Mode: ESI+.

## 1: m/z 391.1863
{81.0336, 70} C5H5O+; {99.0441, 56} C5H7O2+; {149.0234, 288} C8H5O3+; {167.0340, 30}; {241.1342, 58} C15H17N2O+ (C5H10O5 lost)
{242.1051, 274} C14H14N2O2+•; {257.1286, 1000} C15H17N2O2+ (C5H10O4 lost); {373.1749, 372} C20H25N2O5+ (H2O lost); {391.1845, 751} precursor
Annotation: Likely formula C20H26N2O6 ([M+H]+, ion C20H27N2O6+). RT = 6.3 min

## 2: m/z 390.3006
{83.0494, 182} C5H7O+; {84.0808, 89} C5H10N+; {95.0857, 35} C7H11+; {98.0601, 59} C5H8NO+; {107.0855, 28} C8H11+
{116.0707, 215} C5H10NO2+; {135.1168, 27} C10H15+; {159.1167, 38} C12H15+; {187.1492, 37}; {269.2263, 42} C20H29+ (C4H11NO3 lost)
{287.2374, 245} C20H31O+ (C4H9NO2 lost); {349.1652, 30}; {372.2901, 227} C24H38NO2+ (H2O lost); {390.3018, 1000} precursor
Annotation: The ion is C24H40NO3+. RT = 7.2 min

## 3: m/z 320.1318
{227.1068, 141} C15H15O2+ (C2H7NOS lost); {237.0914, 51} C16H13O2+ (CH9NOS lost); {240.0778, 73}; {255.1017, 1000} C16H15O3+ (CH7NS lost)
Annotation: Best formula C17H21NO3S as [M+H]+; not identified further. RT = 6.5 min

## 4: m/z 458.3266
{110.0965, 44} C7H12N+; {112.1120, 40}; {151.1118, 854} C10H15O+; {189.0913, 48} C12H13O2+; {258.1855, 200} C17H24NO+
{270.1852, 235} C18H24NO+ (C10H20O3 lost); {283.1689, 41} C19H23O2+ (C9H21NO2 lost); {286.2155, 50} C19H28NO+ (C9H16O3 lost); {288.1976, 74}; {376.2639, 42} C26H34NO+ (C2H10O3 lost)
{408.2901, 429} C27H38NO2+ (CH6O2 lost); {426.3004, 1000} C27H40NO3+ (CH4O lost); {440.2809, 49}; {458.3268, 592} precursor
Annotation: The ion is C28H44NO4+. RT = 8.0 min

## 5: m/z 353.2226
{173.1075, 26} C11H13N2+ (C11H16O2 lost); {174.1155, 13}; {198.1155, 19}; {199.1230, 40} C13H15N2+ (C9H14O2 lost); {200.1309, 159} C13H16N2+•
{211.1230, 23} C14H15N2+ (C8H14O2 lost); {213.1405, 9}; {232.1207, 79} C13H16N2O2+•; {239.1545, 271} C16H19N2+ (C6H10O2 lost); {239.1793, 13} C18H23+ (C4H6N2O2 lost)
{253.1704, 59} C17H21N2+ (C5H8O2 lost); {267.1853, 16} C18H23N2+ (C4H6O2 lost); {268.1936, 38} C18H24N2+•; {353.2230, 1000} precursor
Annotation: The ion is C22H29N2O2+. RT = 7.1 min

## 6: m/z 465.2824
{83.0492, 17} C5H7O+; {95.0856, 22} C7H11+; {107.0851, 17} C8H11+; {109.1010, 18} C8H13+; {133.1011, 17} C10H13+
{197.1315, 17} C15H17+; {237.1083, 22}; {303.1938, 66} C17H28NaO3+ (C7H14O4 lost); {321.1675, 88} C16H26NaO5+ (C8H16O2 lost); {321.2044, 113} C17H30NaO4+ (C7H12O3 lost)
{359.2564, 22}; {447.2104, 21}; {447.2721, 354} C24H40NaO6+ (H2O lost); {465.2825, 1000} precursor
Annotation: Likely formula C24H42O7 ([M+Na]+, ion C24H42NaO7+). RT = 9.6 min

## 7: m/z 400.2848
{160.1120, 41} C11H14N+; {184.1122, 18} C13H14N+; {186.1275, 237} C13H16N+; {188.1436, 23} C13H18N+; {200.1440, 23} C14H18N+
{212.1441, 26} C15H18N+ (C10H20O3 lost); {214.1584, 8}; {226.1592, 106} C16H20N+ (C9H18O3 lost); {228.1748, 10} C16H22N+ (C9H16O3 lost); {287.2274, 7}
{364.2608, 9}; {382.2757, 37} C25H36NO2+ (H2O lost); {400.2857, 1000} precursor
Annotation: Best ion formula, uncertain: C25H38NO3+. RT = 7.0 min

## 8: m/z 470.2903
{93.0701, 64} C7H9+; {96.0808, 73} C6H10N+; {105.0700, 51} C8H9+; {119.0852, 81} C9H11+; {131.0855, 100} C10H11+
{133.1013, 44} C10H13+; {145.1013, 133} C11H13+; {157.1012, 161} C12H13+; {159.1170, 72} C12H15+; {161.0965, 45} C11H13O+
{171.1169, 86} C13H15+; {173.1326, 55} C13H17+; {438.2647, 53} C27H36NO4+ (CH4O lost); {470.2897, 1000} precursor
Annotation: The ion is C28H40NO5+. RT = 7.4 min

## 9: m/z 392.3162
{84.0809, 32} C5H10N+; {98.0600, 50} C5H8NO+; {102.0914, 192} C5H12NO+; {116.0706, 133} C5H10NO2+; {133.1014, 22} C10H13+
{149.0233, 97} C8H5O3+; {150.0266, 49}; {161.1327, 12} C12H17+; {170.1544, 28} C10H20NO+; {184.1334, 103} C10H18NO2+
{189.1637, 26} C14H21+; {322.2379, 38} C19H32NO3+ (C5H10 lost); {324.2536, 188} C19H34NO3+ (C5H8 lost); {392.3167, 1000} precursor
Annotation: The ion is C24H42NO3+. RT = 6.6 min

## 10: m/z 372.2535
{95.0857, 20} C7H11+; {100.0757, 194} C5H10NO+; {105.0699, 23} C8H9+; {119.0854, 16} C9H11+; {131.0862, 62} C10H11+
{135.1171, 13} C10H15+; {145.1012, 14} C11H13+; {173.1327, 74} C13H17+ (C10H17NO3 lost); {190.1229, 100} C12H16NO+ (C11H18O2 lost); {244.1720, 19}
{255.1753, 29} C18H23O+ (C5H11NO2 lost); {328.2282, 27} C21H30NO2+ (C2H4O lost); {331.1533, 28}; {372.2536, 1000} precursor
Annotation: The ion is C23H34NO3+. RT = 7.1 min

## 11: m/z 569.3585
{93.0700, 30} C7H9+; {95.0493, 33} C6H7O+; {121.0650, 31} C8H9O+; {135.0804, 161} C9H11O+; {143.0854, 33} C11H11+
{152.1070, 67} C9H14NO+; {163.0752, 40} C10H11O2+; {185.1327, 53} C14H17+; {203.1424, 32} C14H19O+; {249.1481, 45} C15H21O3+
{303.2078, 81} C18H27N2O2+; {321.2177, 104} C18H29N2O3+; {551.3488, 79} C33H47N2O5+ (H2O lost); {569.3588, 1000} precursor
Annotation: The ion is C33H49N2O6+. RT = 7.2 min

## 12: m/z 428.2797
{184.1123, 231} C13H14N+; {186.1274, 53} C13H16N+; {208.1131, 49} C15H14N+; {209.1206, 60}; {210.1283, 62} C15H16N+
{211.1358, 101} C15H17N+•; {212.1429, 74} C15H18N+; {224.1437, 445} C16H18N+; {226.1369, 54}; {226.1593, 1000} C16H20N+
{348.2680, 56} C25H34N+ (CH4O4 lost); {364.2638, 131} C25H34NO+ (CH2O2 + H2O lost); {410.2697, 762} C26H36NO3+ (H2O lost); {428.2790, 936} precursor
Annotation: Best ion formula, uncertain: C26H38NO4+. RT = 7.5 min

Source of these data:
Source given for the study: environmental samples
Acquired on: Q Exactive
Study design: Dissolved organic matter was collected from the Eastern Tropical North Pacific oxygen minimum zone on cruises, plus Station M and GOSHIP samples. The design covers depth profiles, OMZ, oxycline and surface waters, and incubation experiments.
Extract: solid phase extraction (PPL), methanol
Method: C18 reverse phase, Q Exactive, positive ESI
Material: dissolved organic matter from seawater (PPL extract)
Setting: oxycline
Title: Lab ETNP 2017 and 2018
MassIVE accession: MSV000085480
